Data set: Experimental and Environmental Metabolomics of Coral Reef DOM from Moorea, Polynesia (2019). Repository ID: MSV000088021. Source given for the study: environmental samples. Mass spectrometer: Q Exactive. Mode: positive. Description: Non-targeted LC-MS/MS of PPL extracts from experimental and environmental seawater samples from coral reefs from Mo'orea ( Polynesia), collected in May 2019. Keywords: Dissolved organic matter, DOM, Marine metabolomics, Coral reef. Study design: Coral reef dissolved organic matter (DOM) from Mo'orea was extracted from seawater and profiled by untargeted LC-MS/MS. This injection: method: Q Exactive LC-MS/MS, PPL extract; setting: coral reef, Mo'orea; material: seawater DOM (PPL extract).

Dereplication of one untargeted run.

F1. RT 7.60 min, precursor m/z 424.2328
30-100%:
95.0856 [C7H11+] 107.0856 [C8H11+] 119.0856 [C9H11+] 133.1013 [C10H13+] 135.0804 [C9H11O+] 325.1801 [C21H25O3+ (loss of CH9NO4)] 329.1750 [C20H25O4+ (loss of C2H9NO3)] 343.1901 [C21H27O4+ (loss of CH7NO3)] 361.1643 [C20H25O6+ (loss of C2H9NO)] 361.2017 [C21H29O5+ (loss of CH5NO2)] 371.1856 [C22H27O5+ (loss of 2 H2O + NH3)] 389.1576 389.1961 [C22H29O6+ (loss of H2O + NH3)] 407.1601 407.2162
5-30%:
93.0700 [C7H9+] 109.1014 [C8H13+] 121.1011 [C9H13+] 145.1014 [C11H13+] 149.0962 [C10H13O+] 157.1014 [C12H13+] 159.1167 [C12H15+] 283.1695 [C19H23O2+] 311.1643 [C20H23O3+] 315.1590 [C19H23O4+] 343.1538 [C20H23O5+ (loss of C2H11NO2)] 357.1703 [C21H25O5+ (loss of CH9NO2)] 375.1414
Ion C22H34NO7+, likely [M+NH4]+ of C22H30O7; structure open. Confidence 0.96.

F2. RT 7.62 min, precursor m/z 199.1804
30-100%:
100.0757 [C5H10NO+ (loss of C6H13N)] 199.1804 [C11H23N2O+ (precursor)]
5-30%:
83.0856 [C6H11+] 117.1022 [C5H13N2O+ (loss of C6H10)]
Ion C11H23N2O+, likely [M+H]+ of C11H22N2O; structure open. Confidence 0.98.

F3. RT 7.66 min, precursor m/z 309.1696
30-100%:
83.0493 [C5H7O+] 245.1539 [C16H21O2+ (loss of CH2O2 + H2O)] 273.1490 [C17H21O3+ (loss of 2 H2O)] 291.1595 [C17H23O4+ (loss of H2O)] 309.1693 [C17H25O5+ (precursor)]
5-30%:
81.0701 [C6H9+] 93.0699 [C7H9+] 95.0855 [C7H11+] 105.0699 [C8H9+] 107.0856 [C8H11+] 109.0649 [C7H9O+] 119.0855 [C9H11+] 121.1012 [C9H13+] 133.1013 [C10H13+] 137.0598 [C8H9O2+] 145.1012 [C11H13+] 149.0963 [C10H13O+] 159.1169 [C12H15+] 171.1169 [C13H15+] 175.0755 [C11H11O2+] 189.0911 [C12H13O2+] 189.1275 [C13H17O+] 213.1277 [C15H17O+ (loss of C2H8O4)] 217.0866 231.1378 [C15H19O2+ (loss of C2H6O3)] 263.1644 [C16H23O3+ (loss of CH2O2)] 273.1848 291.1955
The ion is C17H25O5+. Confidence 0.99.

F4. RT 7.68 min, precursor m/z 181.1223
30-100%:
107.0855 [C8H11+ (loss of C3H6O2)] 121.1011 [C9H13+ (loss of C2H4O2)] 149.0961 [C10H13O+ (loss of CH4O)]
5-30%:
79.0544 [C6H7+] 93.0699 [C7H9+ (loss of C4H8O2)] 105.0699 [C8H9+ (loss of C3H8O2)] 123.0804 [C8H11O+ (loss of C3H6O)] 131.0855 [C10H11+ (loss of CH6O2)] 135.1168 [C10H15+ (loss of CH2O2)] 163.1117 [C11H15O+ (loss of H2O)] 181.1222 [C11H17O2+ (precursor)]
0-5%:
91.0542 121.0650 [C8H9O+ (loss of C3H8O)] 125.0597 135.0805 145.1011
The ion is C11H17O2+. Confidence 1.00.

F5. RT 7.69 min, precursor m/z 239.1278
30-100%:
105.0335 [C7H5O+] 163.0753 [C10H11O2+ (loss of C3H8O2)]
5-30%:
117.0546 [C5H9O3+] 149.0598 [C9H9O2+ (loss of C4H10O2)]
0-5%:
95.0491 239.1266 [C13H19O4+ (precursor)]
Ion C13H19O4+, likely [M+H]+ of C13H18O4; structure open. Confidence 0.96.

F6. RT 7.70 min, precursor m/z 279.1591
30-100%:
219.1380 [C14H19O2+ (loss of C2H4O2)] 261.1486 [C16H21O3+ (loss of H2O)] 279.1593 [C16H23O4+ (precursor)]
5-30%:
93.0699 [C7H9+] 105.0700 [C8H9+] 107.0855 [C8H11+] 109.0648 [C7H9O+] 119.0856 [C9H11+] 121.1012 [C9H13+] 123.0804 [C8H11O+] 131.0855 [C10H11+] 133.1012 [C10H13+] 135.0804 [C9H11O+] 145.1013 [C11H13+] 149.0962 [C10H13O+] 157.1013 [C12H13+] 159.0806 [C11H11O+] 159.1170 [C12H15+] 173.0964 [C12H13O+] 173.1326 [C13H17+] 175.1118 [C12H15O+] 177.0911 [C11H13O2+] 182.0940 [C10H14O3+•] 185.0963 [C13H13O+ (loss of C3H10O3)] 201.1276 [C14H17O+ (loss of C2H6O3)] 215.1431 [C15H19O+ (loss of CH2O2 + H2O)] 233.1536 [C15H21O2+ (loss of CH2O2)] 243.1382 [C16H19O2+ (loss of 2 H2O)]
Ion C16H23O4+, likely [M+H]+ of C16H22O4; structure open. Confidence 0.87.

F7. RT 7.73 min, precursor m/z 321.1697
30-100%:
81.0701 [C6H9+] 95.0856 [C7H11+] 107.0855 [C8H11+] 109.0649 [C7H9O+] 119.0856 [C9H11+] 121.1013 [C9H13+] 133.1012 [C10H13+] 145.1012 [C11H13+] 159.1171 [C12H15+] 171.1170 [C13H15+] 179.1067 [C11H15O2+] 243.1378 [C16H19O2+ (loss of C2H6O3)] 257.1539 [C17H21O2+ (loss of CH2O2 + H2O)] 275.1647 [C17H23O3+ (loss of CH2O2)] 285.1491 [C18H21O3+ (loss of 2 H2O)] 285.1852 303.1595 [C18H23O4+ (loss of H2O)] 303.1960 321.1696 [C18H25O5+ (precursor)]
5-30%:
93.0699 [C7H9+] 105.0699 [C8H9+] 135.0804 [C9H11O+] 157.1012 [C12H13+] 161.0963 [C11H13O+] 173.1325 [C13H17+] 175.1120 [C12H15O+] 215.1429 [C15H19O+] 261.1491 [C16H21O3+ (loss of C2H4O2)]
Ion C18H25O5+, likely [M+H]+ of C18H24O5; structure open. Confidence 0.90.

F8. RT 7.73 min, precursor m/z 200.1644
30-100%:
81.0700 [C6H9+] 85.0648 [C5H9O+] 91.0542 [C7H7+] 95.0855 [C7H11+] 109.0648 [C7H9O+ (loss of C4H13NO)] 147.1167 [C11H15+ (loss of 2 H2O + NH3)] 155.0160 165.1273 [C11H17O+ (loss of H2O + NH3)]
5-30%:
79.0544 [C6H7+] 83.0856 [C6H11+] 97.0648 [C6H9O+] 99.0804 [C6H11O+] 105.0698 [C8H9+ (loss of C3H13NO2)] 107.0491 [C7H7O+ (loss of C4H15NO)] 107.0855 [C8H11+ (loss of C3H11NO2)] 119.0604 119.0854 [C9H11+ (loss of C2H11NO2)] 121.1011 [C9H13+ (loss of C2H9NO2)] 123.1167 [C9H15+ (loss of C2H7NO2)] 137.1324 [C10H17+ (loss of CH5NO2)] 183.1379 [C11H19O2+ (loss of NH3)] 200.1647 [C11H22NO2+ (precursor)]
0-5%:
93.0699 [C7H9+] 124.0519
The ion is C11H22NO2+. Confidence 0.96.
